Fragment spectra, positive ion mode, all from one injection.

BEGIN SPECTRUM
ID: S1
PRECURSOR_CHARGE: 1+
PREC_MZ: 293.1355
233.1154, 104 = C12H18NaO3+ loss of C2H4O2
235.0944, 100 = C11H16NaO4+ loss of C3H6O
244.9900, 41
275.1260, 60 = C14H20NaO4+ loss of H2O
293.1364, 999 = C14H22NaO5+ (precursor)
END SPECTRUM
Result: Ion formula C14H22NaO5+; adduct and structure open. (p = 0.93).

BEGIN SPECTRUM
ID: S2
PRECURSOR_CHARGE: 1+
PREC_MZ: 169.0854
56.9657, 156
79.0550, 50 = C6H7+ loss of C3H6O3
80.9458, 45
81.0706, 364 = C6H9+ loss of C3H4O3
84.9604, 380
95.0498, 34
95.0862, 43 = C7H11+ loss of C2H2O3
99.0811, 36
101.8502, 36
102.9707, 59
109.0653, 999 = C7H9O+ loss of C2H4O2
111.0446, 266 = C6H7O2+ loss of C3H6O
116.9667, 114
123.0809, 514 = C8H11O+ loss of CH2O2
127.0758, 140 = C7H11O2+ loss of C2H2O
127.9923, 32
144.9980, 63
151.0756, 102 = C9H11O2+ loss of H2O
154.9417, 64
159.0135, 78
169.0860, 274 = C9H13O3+ (precursor)
END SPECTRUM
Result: C9H13O3+; most likely C9H12O3 as [M+H]+. No structure assigned. (p = 0.90).
Chance of each structure for C9H12O3 [M+H]+: 3-methyl-2-(3-oxobutyl)-2H-furan-5-one, CC(=O)CCC1OC(=O)C=C1C: 0.18; 3,5-dimethyl-5-(2-oxopropyl)furan-2-one, CC(=O)CC1(C)C=C(C)C(=O)O1: 0.14; CC(=O)CCC1=C(C)COC1=O (in silico): 0.07; CC(=O)CC1OC(=O)C(C)=C1C (in silico): 0.03; something else: 0.58

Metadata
Mass spectrometer: Q Exactive
Study design: A plate of chemical standards run on a Q Exactive to build reference MS/MS spectra for the GNPS library using the MSMS-Chooser workflow. Each well holds a different standard, so there is no experimental comparison.
Preparation in this study: Chemical standards in a 96-well plate, analysed by LC-MS/MS on a Q Exactive, positive mode (p).
Run type: standard
Method: Q Exactive, positive mode, LC-MS/MS
Data set: MSMS-Chooser - GNPS00006
Accession: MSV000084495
